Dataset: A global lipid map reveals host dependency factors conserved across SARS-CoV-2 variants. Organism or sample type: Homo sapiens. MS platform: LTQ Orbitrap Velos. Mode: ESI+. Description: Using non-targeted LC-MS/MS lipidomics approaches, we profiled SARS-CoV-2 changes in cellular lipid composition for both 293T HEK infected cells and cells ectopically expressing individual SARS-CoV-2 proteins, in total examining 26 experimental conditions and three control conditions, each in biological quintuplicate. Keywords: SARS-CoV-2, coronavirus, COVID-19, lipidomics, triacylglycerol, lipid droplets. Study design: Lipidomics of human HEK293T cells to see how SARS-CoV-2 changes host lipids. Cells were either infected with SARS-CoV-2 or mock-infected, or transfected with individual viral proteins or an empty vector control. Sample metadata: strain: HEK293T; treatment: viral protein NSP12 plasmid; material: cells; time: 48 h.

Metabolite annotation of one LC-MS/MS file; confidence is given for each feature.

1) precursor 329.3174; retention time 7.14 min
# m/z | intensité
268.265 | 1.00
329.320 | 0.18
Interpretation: Ion formula C19H41N2O2+; adduct and structure open. Estimated probability 0.98.
Ranked candidates for C19H40N2O2 [M+H]+: N,N-dimethyl-3-(tetradecanoylamino)propan-1-amine oxide, CCCCCCCCCCCCCC(=O)NCCC[N+](C)(C)[O-]: 28%; N-[2-(2-hydroxyethylamino)ethyl]pentadecanamide, CCCCCCCCCCCCCCC(=O)NCCNCCO: 3%; something else: 69%
Peaks: m/z 268.265 C17H34NO+ (C2H7NO lost); m/z 329.320 precursor

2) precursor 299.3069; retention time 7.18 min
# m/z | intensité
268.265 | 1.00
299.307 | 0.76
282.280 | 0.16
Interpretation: C18H39N2O+; most likely C18H38N2O as [M+H]+. No structure assigned. Estimated probability 1.00.
Ranked candidates for C18H38N2O [M+H]+: N-[3-(methylamino)propyl]tetradecanamide, CCCCCCCCCCCCCC(=O)NCCCNC: 39%; something else: 61%
Peaks: m/z 268.265 C17H34NO+ (CH5N lost); m/z 282.280 C18H36NO+ (NH3 lost); m/z 299.307 precursor

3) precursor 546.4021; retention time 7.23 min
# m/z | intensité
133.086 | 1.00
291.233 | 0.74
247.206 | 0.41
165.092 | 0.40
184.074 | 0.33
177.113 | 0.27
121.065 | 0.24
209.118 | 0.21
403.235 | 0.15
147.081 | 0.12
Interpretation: The ion is best explained as C29H56NO8+.
Peaks: m/z 121.065 C8H9O+; m/z 147.081 C10H11O+; m/z 165.092 C10H13O2+; m/z 184.074 C9H12O4+•; m/z 209.118 C12H17O3+; m/z 247.206 C17H27O+; m/z 291.233 C19H31O2+; m/z 403.235 C20H35O8+

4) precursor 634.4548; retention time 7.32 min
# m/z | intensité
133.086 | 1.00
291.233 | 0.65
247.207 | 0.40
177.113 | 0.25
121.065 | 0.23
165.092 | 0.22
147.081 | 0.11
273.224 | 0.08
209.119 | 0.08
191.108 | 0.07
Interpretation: [M+NH4]+ of C33H60O10: Nonoxynol-9, CCCCCCCCCc1ccc(OCCOCCOCCOCCOCCOCCOCCOCCOCCO)cc1, or an isomer much like it. Likely class: Phenol ethers. Estimated probability 0.99.
Ranked candidates for C33H60O10 [M+NH4]+: Nonoxynol-9, CCCCCCCCCc1ccc(OCCOCCOCCOCCOCCOCCOCCOCCOCCO)cc1: 37%; CCC(C)CC(C)(CC)c1ccc(OCCOCCOCCOCCOCCOCCOCCOCCOCCO)cc1: 6%; CCC(C)CCC(CC)c1ccc(OCCOCCOCCOCCOCCOCCOCCOCCOCCO)cc1: 5%; CCCCCCC(C)(C)c1ccc(OCCOCCOCCOCCOCCOCCOCCOCCOCCO)cc1: 4%; something else: 48%
Peaks: m/z 121.065 C8H9O+; m/z 133.086 C6H13O3+; m/z 147.081 C10H11O+; m/z 165.092 C10H13O2+; m/z 177.113 C8H17O4+; m/z 209.119 C12H17O3+; m/z 247.207 C17H27O+; m/z 291.233 C19H31O2+

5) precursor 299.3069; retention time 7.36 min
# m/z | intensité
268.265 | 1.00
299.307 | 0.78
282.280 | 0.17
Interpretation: C18H39N2O+; most likely C18H38N2O as [M+H]+. No structure assigned. Estimated probability 1.00.
Ranked candidates for C18H38N2O [M+H]+: N-[3-(methylamino)propyl]tetradecanamide, CCCCCCCCCCCCCC(=O)NCCCNC: 39%; something else: 61%
Peaks: m/z 268.265 C17H34NO+ (CH5N lost); m/z 282.280 C18H36NO+ (NH3 lost); m/z 299.307 precursor

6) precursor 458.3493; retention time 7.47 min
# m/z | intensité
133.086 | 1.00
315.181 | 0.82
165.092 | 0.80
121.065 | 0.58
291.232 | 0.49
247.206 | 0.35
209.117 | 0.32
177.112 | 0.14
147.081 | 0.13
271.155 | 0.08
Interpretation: C25H48NO6+; most likely C25H44O6 as [M+NH4]+. No structure assigned. Estimated probability 0.99.
Ranked candidates for C25H44O6 [M+NH4]+: CCCCCCC(C)(C)c1ccc(OCCOCCOCCOCCOCCO)cc1: 43%; CCCCCCCCCc1ccc(OCCOCCOCCOCCOCCO)cc1: 11%; CCCCCC(C)(CC)c1ccc(OCCOCCOCCOCCOCCO)cc1: 4%; CCC(C)CCC(CC)c1ccc(OCCOCCOCCOCCOCCO)cc1: 4%; something else: 38%
Peaks: m/z 121.065 C8H9O+; m/z 147.081 C10H11O+; m/z 165.092 C10H13O2+; m/z 209.117 C12H17O3+; m/z 247.206 C17H27O+; m/z 271.155 C14H23O5+; m/z 315.181 C16H27O6+

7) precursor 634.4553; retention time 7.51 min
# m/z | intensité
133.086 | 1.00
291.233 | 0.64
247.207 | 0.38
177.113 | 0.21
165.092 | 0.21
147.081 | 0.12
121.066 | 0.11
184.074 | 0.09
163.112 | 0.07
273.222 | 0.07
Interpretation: [M+NH4]+ of C33H60O10: Nonoxynol-9, CCCCCCCCCc1ccc(OCCOCCOCCOCCOCCOCCOCCOCCOCCO)cc1, or an isomer much like it. Likely class: Phenol ethers. Estimated probability 0.99.
Ranked candidates for C33H60O10 [M+NH4]+: Nonoxynol-9, CCCCCCCCCc1ccc(OCCOCCOCCOCCOCCOCCOCCOCCOCCO)cc1: 37%; CCC(C)CC(C)(CC)c1ccc(OCCOCCOCCOCCOCCOCCOCCOCCOCCO)cc1: 6%; CCC(C)CCC(CC)c1ccc(OCCOCCOCCOCCOCCOCCOCCOCCOCCO)cc1: 5%; CCCCCCC(C)(C)c1ccc(OCCOCCOCCOCCOCCOCCOCCOCCOCCO)cc1: 4%; something else: 48%
Peaks: m/z 121.066 C8H9O+; m/z 133.086 C6H13O3+; m/z 147.081 C10H11O+; m/z 163.112 C11H15O+; m/z 165.092 C10H13O2+; m/z 177.113 C8H17O4+; m/z 247.207 C17H27O+; m/z 273.222 C19H29O+; m/z 291.233 C19H31O2+

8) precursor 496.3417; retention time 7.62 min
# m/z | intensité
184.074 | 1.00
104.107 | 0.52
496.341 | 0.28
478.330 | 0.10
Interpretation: LPC 16:0, C24H50NO7P, [M+H]+; lysophosphatidylcholine by its class-specific fragments.
Peaks: m/z 104.107 C5H14NO+; m/z 184.074 C5H15NO4P+; m/z 478.330 C24H49NO6P+ (H2O lost); m/z 496.341 precursor

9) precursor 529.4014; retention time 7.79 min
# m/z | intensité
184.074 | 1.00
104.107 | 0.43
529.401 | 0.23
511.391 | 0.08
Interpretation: Precursor ion composition C32H53N2O4+; no structure assigned.
Peaks: m/z 104.107 C5H14NO+; m/z 184.074 C9H12O4+•; m/z 511.391 C32H51N2O3+ (H2O lost); m/z 529.401 precursor

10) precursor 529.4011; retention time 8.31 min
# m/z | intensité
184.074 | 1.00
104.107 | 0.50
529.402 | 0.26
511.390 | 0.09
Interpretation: The ion is best explained as C32H53N2O4+.
Peaks: m/z 104.107 C5H14NO+; m/z 184.074 C9H12O4+•; m/z 511.390 C32H51N2O3+ (H2O lost); m/z 529.402 precursor

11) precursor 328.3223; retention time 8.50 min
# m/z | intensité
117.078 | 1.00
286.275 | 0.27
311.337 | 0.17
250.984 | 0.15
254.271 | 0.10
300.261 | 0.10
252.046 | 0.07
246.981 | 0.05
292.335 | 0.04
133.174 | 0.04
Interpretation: Ion formula C20H42NO2+; adduct and structure open. Estimated probability 0.95.
Peaks: m/z 286.275 C17H36NO2+ (C3H6 lost)

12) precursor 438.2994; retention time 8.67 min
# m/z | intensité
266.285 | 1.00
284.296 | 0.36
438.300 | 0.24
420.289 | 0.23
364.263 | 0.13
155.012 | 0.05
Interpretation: C21H44NO6P, seen as [M+H]+: LPE O-16:1.
Peaks: m/z 155.012 C3H8O5P+; m/z 266.285 C18H36N+; m/z 284.296 C18H38NO+; m/z 420.289 C21H43NO5P+ (H2O lost); m/z 438.300 precursor

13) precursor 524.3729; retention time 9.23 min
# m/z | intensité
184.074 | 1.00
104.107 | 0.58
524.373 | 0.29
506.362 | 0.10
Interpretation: lysophosphatidylcholine; LPC 18:0; C26H54NO7P; [M+H]+. The spectrum gives chain length, not branching or attachment site.
Peaks: m/z 104.107 C5H14NO+; m/z 184.074 C5H15NO4P+; m/z 506.362 C26H53NO6P+ (H2O lost); m/z 524.373 precursor

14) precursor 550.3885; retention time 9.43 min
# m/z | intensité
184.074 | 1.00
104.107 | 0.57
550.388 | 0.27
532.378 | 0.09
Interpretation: Fragments are those of a lysophosphatidylcholine. Mass fits LPC 20:1, C28H56NO7P, as [M+H]+.
Peaks: m/z 104.107 C5H14NO+; m/z 184.074 C5H15NO4P+; m/z 532.378 C28H55NO6P+ (H2O lost); m/z 550.388 precursor

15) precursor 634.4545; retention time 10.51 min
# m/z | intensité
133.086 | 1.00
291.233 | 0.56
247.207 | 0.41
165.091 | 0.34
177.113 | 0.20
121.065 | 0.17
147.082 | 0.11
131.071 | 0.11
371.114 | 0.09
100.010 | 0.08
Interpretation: [M+NH4]+ of C33H60O10: Nonoxynol-9, CCCCCCCCCc1ccc(OCCOCCOCCOCCOCCOCCOCCOCCOCCO)cc1, or an isomer much like it. Estimated probability 0.97.
Ranked candidates for C33H60O10 [M+NH4]+: Nonoxynol-9, CCCCCCCCCc1ccc(OCCOCCOCCOCCOCCOCCOCCOCCOCCO)cc1: 32%; CCC(C)CC(C)(CC)c1ccc(OCCOCCOCCOCCOCCOCCOCCOCCOCCO)cc1: 6%; CCC(C)CCC(CC)c1ccc(OCCOCCOCCOCCOCCOCCOCCOCCOCCO)cc1: 5%; CCCCCCC(C)(C)c1ccc(OCCOCCOCCOCCOCCOCCOCCOCCOCCO)cc1: 4%; something else: 53%
Peaks: m/z 121.065 C8H9O+; m/z 131.071 C6H11O3+; m/z 133.086 C6H13O3+; m/z 147.082 C10H11O+; m/z 165.091 C10H13O2+; m/z 177.113 C8H17O4+; m/z 247.207 C17H27O+; m/z 291.233 C19H31O2+

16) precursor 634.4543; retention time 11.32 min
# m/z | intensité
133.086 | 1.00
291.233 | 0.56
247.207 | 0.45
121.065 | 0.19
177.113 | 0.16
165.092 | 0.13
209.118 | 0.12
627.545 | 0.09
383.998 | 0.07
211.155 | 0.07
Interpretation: [M+NH4]+ of C33H60O10: Nonoxynol-9, CCCCCCCCCc1ccc(OCCOCCOCCOCCOCCOCCOCCOCCOCCO)cc1, or an isomer much like it. Estimated probability 0.95.
Ranked candidates for C33H60O10 [M+NH4]+: Nonoxynol-9, CCCCCCCCCc1ccc(OCCOCCOCCOCCOCCOCCOCCOCCOCCO)cc1: 32%; CCC(C)CC(C)(CC)c1ccc(OCCOCCOCCOCCOCCOCCOCCOCCOCCO)cc1: 6%; CCC(C)CCC(CC)c1ccc(OCCOCCOCCOCCOCCOCCOCCOCCOCCO)cc1: 5%; CCCCCCC(C)(C)c1ccc(OCCOCCOCCOCCOCCOCCOCCOCCOCCO)cc1: 4%; something else: 53%
Peaks: m/z 121.065 C8H9O+; m/z 133.086 C6H13O3+; m/z 165.092 C10H13O2+; m/z 177.113 C8H17O4+; m/z 209.118 C12H17O3+; m/z 247.207 C17H27O+; m/z 291.233 C19H31O2+

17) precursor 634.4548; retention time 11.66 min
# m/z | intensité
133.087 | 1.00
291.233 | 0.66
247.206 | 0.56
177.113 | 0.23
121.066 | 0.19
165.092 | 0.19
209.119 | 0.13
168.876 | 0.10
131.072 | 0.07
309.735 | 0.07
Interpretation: [M+NH4]+ of C33H60O10: Nonoxynol-9, CCCCCCCCCc1ccc(OCCOCCOCCOCCOCCOCCOCCOCCOCCO)cc1, or an isomer much like it. Estimated probability 0.97.
Ranked candidates for C33H60O10 [M+NH4]+: Nonoxynol-9, CCCCCCCCCc1ccc(OCCOCCOCCOCCOCCOCCOCCOCCOCCO)cc1: 32%; CCC(C)CC(C)(CC)c1ccc(OCCOCCOCCOCCOCCOCCOCCOCCOCCO)cc1: 6%; CCC(C)CCC(CC)c1ccc(OCCOCCOCCOCCOCCOCCOCCOCCOCCO)cc1: 5%; CCCCCCC(C)(C)c1ccc(OCCOCCOCCOCCOCCOCCOCCOCCOCCO)cc1: 4%; something else: 53%
Peaks: m/z 121.066 C8H9O+; m/z 131.072 C6H11O3+; m/z 133.087 C6H13O3+; m/z 165.092 C10H13O2+; m/z 177.113 C8H17O4+; m/z 209.119 C12H17O3+; m/z 247.206 C17H27O+; m/z 291.233 C19H31O2+

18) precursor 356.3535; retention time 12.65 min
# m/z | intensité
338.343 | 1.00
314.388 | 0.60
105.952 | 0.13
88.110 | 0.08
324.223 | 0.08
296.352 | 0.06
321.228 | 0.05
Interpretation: Ion formula C22H46NO2+; adduct and structure open. Estimated probability 0.98.
Peaks: m/z 338.343 C22H44NO+ (H2O lost)

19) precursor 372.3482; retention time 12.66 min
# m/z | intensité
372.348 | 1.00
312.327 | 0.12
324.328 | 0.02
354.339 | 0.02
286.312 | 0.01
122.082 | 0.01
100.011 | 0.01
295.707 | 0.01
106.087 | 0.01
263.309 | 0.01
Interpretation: Ion formula C22H46NO3+; adduct and structure open. Estimated probability 1.00.
Ranked candidates for C22H45NO3 [M+H]+: N,N-bis(2-hydroxyethyl)octadec-9-en-1-amine oxide, CCCCCCCCC=CCCCCCCCC[N+]([O-])(CCO)CCO: 24%; something else: 76%
Peaks: m/z 106.087 C4H12NO2+; m/z 122.082 C4H12NO3+; m/z 286.312 C18H40NO+ (C4H6O2 lost); m/z 312.327 C20H42NO+ (C2H4O2 lost); m/z 324.328 C21H42NO+ (CH4O2 lost); m/z 354.339 C22H44NO2+ (H2O lost); m/z 372.348 precursor

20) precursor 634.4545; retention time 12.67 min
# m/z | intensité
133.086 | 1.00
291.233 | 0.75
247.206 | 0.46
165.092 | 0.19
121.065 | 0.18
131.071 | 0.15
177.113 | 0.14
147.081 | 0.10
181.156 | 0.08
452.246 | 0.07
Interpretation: [M+NH4]+ of C33H60O10: Nonoxynol-9, CCCCCCCCCc1ccc(OCCOCCOCCOCCOCCOCCOCCOCCOCCO)cc1, or an isomer much like it. Estimated probability 0.97.
Ranked candidates for C33H60O10 [M+NH4]+: Nonoxynol-9, CCCCCCCCCc1ccc(OCCOCCOCCOCCOCCOCCOCCOCCOCCO)cc1: 32%; CCC(C)CC(C)(CC)c1ccc(OCCOCCOCCOCCOCCOCCOCCOCCOCCO)cc1: 6%; CCC(C)CCC(CC)c1ccc(OCCOCCOCCOCCOCCOCCOCCOCCOCCO)cc1: 5%; CCCCCCC(C)(C)c1ccc(OCCOCCOCCOCCOCCOCCOCCOCCOCCO)cc1: 4%; something else: 53%
Peaks: m/z 121.065 C8H9O+; m/z 131.071 C6H11O3+; m/z 133.086 C6H13O3+; m/z 147.081 C10H11O+; m/z 165.092 C10H13O2+; m/z 177.113 C8H17O4+; m/z 247.206 C17H27O+; m/z 291.233 C19H31O2+

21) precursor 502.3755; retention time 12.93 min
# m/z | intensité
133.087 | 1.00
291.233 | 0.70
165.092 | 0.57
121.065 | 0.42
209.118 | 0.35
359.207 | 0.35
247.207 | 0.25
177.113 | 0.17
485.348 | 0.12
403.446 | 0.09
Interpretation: Ion formula C27H52NO7+; adduct and structure open. Estimated probability 1.00.
Peaks: m/z 121.065 C8H9O+; m/z 165.092 C10H13O2+; m/z 209.118 C12H17O3+; m/z 247.207 C17H27O+; m/z 359.207 C18H31O7+; m/z 485.348 C27H49O7+ (NH3 lost)

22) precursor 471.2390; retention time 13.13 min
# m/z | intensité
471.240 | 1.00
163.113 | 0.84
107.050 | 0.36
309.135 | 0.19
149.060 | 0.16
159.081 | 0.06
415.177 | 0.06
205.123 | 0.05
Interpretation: Ion formula C27H35O7+; adduct and structure open. Estimated probability 0.97.
Peaks: m/z 107.050 C7H7O+; m/z 149.060 C9H9O2+; m/z 159.081 C11H11O+; m/z 163.113 C11H15O+; m/z 205.123 C13H17O2+; m/z 309.135 C16H21O6+; m/z 415.177 C23H27O7+ (C4H8 lost); m/z 471.240 precursor

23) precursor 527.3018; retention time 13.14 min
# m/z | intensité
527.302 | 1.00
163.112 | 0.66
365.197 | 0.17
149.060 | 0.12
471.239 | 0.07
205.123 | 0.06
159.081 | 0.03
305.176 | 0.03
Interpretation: Tentative composition C31H43O7+. Estimated probability 0.90.
Peaks: m/z 149.060 C9H9O2+; m/z 159.081 C11H11O+; m/z 163.112 C11H15O+; m/z 205.123 C13H17O2+; m/z 305.176 C18H25O4+; m/z 365.197 C20H29O6+; m/z 471.239 C27H35O7+ (C4H8 lost); m/z 527.302 precursor

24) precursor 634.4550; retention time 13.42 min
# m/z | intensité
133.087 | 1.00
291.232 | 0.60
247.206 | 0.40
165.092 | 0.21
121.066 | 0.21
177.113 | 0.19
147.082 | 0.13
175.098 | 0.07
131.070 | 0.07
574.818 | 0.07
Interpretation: [M+NH4]+ of C33H60O10: Nonoxynol-9, CCCCCCCCCc1ccc(OCCOCCOCCOCCOCCOCCOCCOCCOCCO)cc1, or an isomer much like it. Likely class: Phenol ethers. Estimated probability 0.98.
Ranked candidates for C33H60O10 [M+NH4]+: Nonoxynol-9, CCCCCCCCCc1ccc(OCCOCCOCCOCCOCCOCCOCCOCCOCCO)cc1: 32%; CCC(C)CC(C)(CC)c1ccc(OCCOCCOCCOCCOCCOCCOCCOCCOCCO)cc1: 6%; CCC(C)CCC(CC)c1ccc(OCCOCCOCCOCCOCCOCCOCCOCCOCCO)cc1: 5%; CCCCCCC(C)(C)c1ccc(OCCOCCOCCOCCOCCOCCOCCOCCOCCO)cc1: 4%; something else: 53%
Peaks: m/z 121.066 C8H9O+; m/z 131.070 C6H11O3+; m/z 133.087 C6H13O3+; m/z 147.082 C10H11O+; m/z 165.092 C10H13O2+; m/z 175.098 C8H15O4+; m/z 177.113 C8H17O4+; m/z 247.206 C17H27O+; m/z 291.232 C19H31O2+

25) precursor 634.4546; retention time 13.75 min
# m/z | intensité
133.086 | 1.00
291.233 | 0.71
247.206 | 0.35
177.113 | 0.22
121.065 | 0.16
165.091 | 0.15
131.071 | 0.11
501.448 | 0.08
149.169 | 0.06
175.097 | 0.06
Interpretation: [M+NH4]+ of C33H60O10: Nonoxynol-9, CCCCCCCCCc1ccc(OCCOCCOCCOCCOCCOCCOCCOCCOCCO)cc1, or an isomer much like it. Estimated probability 0.98.
Ranked candidates for C33H60O10 [M+NH4]+: Nonoxynol-9, CCCCCCCCCc1ccc(OCCOCCOCCOCCOCCOCCOCCOCCOCCO)cc1: 32%; CCC(C)CC(C)(CC)c1ccc(OCCOCCOCCOCCOCCOCCOCCOCCOCCO)cc1: 6%; CCC(C)CCC(CC)c1ccc(OCCOCCOCCOCCOCCOCCOCCOCCOCCO)cc1: 5%; CCCCCCC(C)(C)c1ccc(OCCOCCOCCOCCOCCOCCOCCOCCOCCO)cc1: 4%; something else: 53%
Peaks: m/z 121.065 C8H9O+; m/z 131.071 C6H11O3+; m/z 133.086 C6H13O3+; m/z 165.091 C10H13O2+; m/z 175.097 C8H15O4+; m/z 177.113 C8H17O4+; m/z 247.206 C17H27O+; m/z 291.233 C19H31O2+

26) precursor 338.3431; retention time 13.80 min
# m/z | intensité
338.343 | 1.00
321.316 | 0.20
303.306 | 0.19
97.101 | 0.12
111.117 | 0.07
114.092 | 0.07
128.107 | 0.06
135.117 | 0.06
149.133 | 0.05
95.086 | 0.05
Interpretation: Lipid FA 22:1 amide (C22H43NO, [M+H]+), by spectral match.
Peaks: m/z 97.101 C7H13+; m/z 111.117 C8H15+; m/z 114.092 C6H12NO+; m/z 128.107 C7H14NO+; m/z 135.117 C10H15+; m/z 149.133 C11H17+; m/z 303.306 C22H39+ (H2O + NH3 lost); m/z 321.316 C22H41O+ (NH3 lost); m/z 338.343 precursor

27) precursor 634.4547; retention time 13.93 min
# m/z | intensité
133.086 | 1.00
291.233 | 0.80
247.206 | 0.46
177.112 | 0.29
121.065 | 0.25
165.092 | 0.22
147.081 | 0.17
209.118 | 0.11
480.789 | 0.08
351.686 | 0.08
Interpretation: [M+NH4]+ of C33H60O10: Nonoxynol-9, CCCCCCCCCc1ccc(OCCOCCOCCOCCOCCOCCOCCOCCOCCO)cc1, or an isomer much like it. Likely class: Phenol ethers. Estimated probability 0.96.
Ranked candidates for C33H60O10 [M+NH4]+: Nonoxynol-9, CCCCCCCCCc1ccc(OCCOCCOCCOCCOCCOCCOCCOCCOCCO)cc1: 32%; CCC(C)CC(C)(CC)c1ccc(OCCOCCOCCOCCOCCOCCOCCOCCOCCO)cc1: 6%; CCC(C)CCC(CC)c1ccc(OCCOCCOCCOCCOCCOCCOCCOCCOCCO)cc1: 5%; CCCCCCC(C)(C)c1ccc(OCCOCCOCCOCCOCCOCCOCCOCCOCCO)cc1: 4%; something else: 53%
Peaks: m/z 121.065 C8H9O+; m/z 133.086 C6H13O3+; m/z 147.081 C10H11O+; m/z 165.092 C10H13O2+; m/z 177.112 C8H17O4+; m/z 209.118 C12H17O3+; m/z 247.206 C17H27O+; m/z 291.233 C19H31O2+

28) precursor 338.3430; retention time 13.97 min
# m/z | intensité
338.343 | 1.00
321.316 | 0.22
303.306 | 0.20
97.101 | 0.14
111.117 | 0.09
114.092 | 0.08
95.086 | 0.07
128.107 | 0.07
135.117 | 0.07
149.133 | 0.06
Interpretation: [M+H]+ of FA 22:1 amide, C22H43NO; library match, given at the level the spectrum supports.
Peaks: m/z 97.101 C7H13+; m/z 111.117 C8H15+; m/z 114.092 C6H12NO+; m/z 128.107 C7H14NO+; m/z 135.117 C10H15+; m/z 149.133 C11H17+; m/z 303.306 C22H39+ (H2O + NH3 lost); m/z 321.316 C22H41O+ (NH3 lost); m/z 338.343 precursor

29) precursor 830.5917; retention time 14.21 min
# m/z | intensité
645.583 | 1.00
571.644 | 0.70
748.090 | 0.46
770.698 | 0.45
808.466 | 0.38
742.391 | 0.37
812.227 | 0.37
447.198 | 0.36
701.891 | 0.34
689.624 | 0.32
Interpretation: [M+H]+ of PS 39:2, C45H84NO10P (rule-based lipid annotation).
Peaks: m/z 645.583 C42H77O4+

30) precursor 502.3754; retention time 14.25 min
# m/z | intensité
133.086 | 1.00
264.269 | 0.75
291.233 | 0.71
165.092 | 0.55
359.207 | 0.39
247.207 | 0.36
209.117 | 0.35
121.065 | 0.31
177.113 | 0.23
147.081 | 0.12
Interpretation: Ion formula C27H52NO7+; adduct and structure open. Likely class: Benzene and substituted derivatives. Estimated probability 1.00.
Peaks: m/z 121.065 C8H9O+; m/z 147.081 C10H11O+; m/z 165.092 C10H13O2+; m/z 209.117 C12H17O3+; m/z 247.207 C17H27O+; m/z 264.269 C18H34N+; m/z 359.207 C18H31O7+
